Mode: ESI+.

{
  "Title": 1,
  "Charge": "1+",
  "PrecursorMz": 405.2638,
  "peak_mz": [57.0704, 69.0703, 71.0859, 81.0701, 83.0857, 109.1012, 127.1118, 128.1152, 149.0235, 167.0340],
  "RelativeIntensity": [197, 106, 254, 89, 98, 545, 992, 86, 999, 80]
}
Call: Likely formula C24H36O5 ([M+H]+, ion C24H37O5+). Estimated probability 0.95. It comes off at 380 s.
Assigned peaks: 167.0340 = C8H7O4+; 149.0235 = C8H5O3+; 127.1118 = C8H15O+; 109.1012 = C8H13+; 83.0857 = C6H11+; 81.0701 = C6H9+; 71.0859 = C5H11+; 69.0703 = C5H9+; 57.0704 = C4H9+

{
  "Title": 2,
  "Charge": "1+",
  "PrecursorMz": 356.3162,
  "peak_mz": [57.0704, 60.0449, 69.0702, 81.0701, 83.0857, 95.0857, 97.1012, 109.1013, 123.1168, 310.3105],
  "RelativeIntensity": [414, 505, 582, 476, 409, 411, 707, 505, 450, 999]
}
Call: Composition C21H42NO3+; not identified further. Estimated probability 0.99. It comes off at 382 s.
Assigned peaks: 310.3105 = C20H40NO+ (loss of CH2O2); 123.1168 = C9H15+; 109.1013 = C8H13+; 97.1012 = C7H13+; 95.0857 = C7H11+; 83.0857 = C6H11+; 81.0701 = C6H9+; 69.0702 = C5H9+; 60.0449 = C2H6NO+; 57.0704 = C4H9+

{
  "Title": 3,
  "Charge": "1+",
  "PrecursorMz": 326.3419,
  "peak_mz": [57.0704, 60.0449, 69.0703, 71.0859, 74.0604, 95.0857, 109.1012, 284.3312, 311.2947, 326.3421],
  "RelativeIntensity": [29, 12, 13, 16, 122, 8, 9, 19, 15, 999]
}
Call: Likely formula C21H43NO ([M+H]+, ion C21H44NO+). Estimated probability 0.90. It comes off at 380 s.
Structure candidates for C21H43NO [M+H]+, most likely first: 29% N-methyl-N-octadecylacetamide, CCCCCCCCCCCCCCCCCCN(C)C(C)=O; 71% something else
Assigned peaks: 326.3421 = C21H44NO+ precursor; 284.3312 = C19H42N+ (loss of C2H2O); 109.1012 = C8H13+; 95.0857 = C7H11+; 74.0604 = C3H8NO+; 71.0859 = C5H11+; 69.0703 = C5H9+; 60.0449 = C2H6NO+; 57.0704 = C4H9+

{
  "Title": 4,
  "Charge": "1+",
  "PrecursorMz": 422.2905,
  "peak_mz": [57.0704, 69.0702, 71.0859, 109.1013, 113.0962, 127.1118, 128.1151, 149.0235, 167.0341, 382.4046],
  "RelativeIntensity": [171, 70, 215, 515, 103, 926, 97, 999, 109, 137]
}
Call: Composition C24H40NO5+; not identified further. Estimated probability 0.94. It comes off at 379 s.
Structure candidates for C24H36O5 [M+NH4]+, most likely first: 11% CCCCC(CC)COC(=O)c1ccccc1C(=O)OCC(CC)CCC(C)=O (in silico); 89% something else
Assigned peaks: 167.0341 = C8H7O4+; 149.0235 = C8H5O3+; 127.1118 = C8H15O+; 113.0962 = C7H13O+; 109.1013 = C8H13+; 71.0859 = C5H11+; 69.0702 = C5H9+; 57.0704 = C4H9+

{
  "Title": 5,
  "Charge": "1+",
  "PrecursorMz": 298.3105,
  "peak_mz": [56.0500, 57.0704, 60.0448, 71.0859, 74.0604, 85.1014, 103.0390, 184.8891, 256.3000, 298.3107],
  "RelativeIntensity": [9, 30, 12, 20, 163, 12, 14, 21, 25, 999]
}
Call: Likely formula C19H39NO ([M+H]+, ion C19H40NO+). Estimated probability 0.96. It comes off at 380 s.
Structure candidates for C19H39NO [M+H]+, most likely first: 18% N-hexadecyl-N-methylacetamide, CCCCCCCCCCCCCCCCN(C)C(C)=O; 82% something else
Assigned peaks: 298.3107 = C19H40NO+ precursor; 256.3000 = C17H38N+ (loss of C2H2O); 85.1014 = C6H13+; 74.0604 = C3H8NO+; 71.0859 = C5H11+; 60.0448 = C2H6NO+; 57.0704 = C4H9+; 56.0500 = C3H6N+

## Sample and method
Instrument: Q Exactive
Sample metadata: run type: blank; method: no injection blank
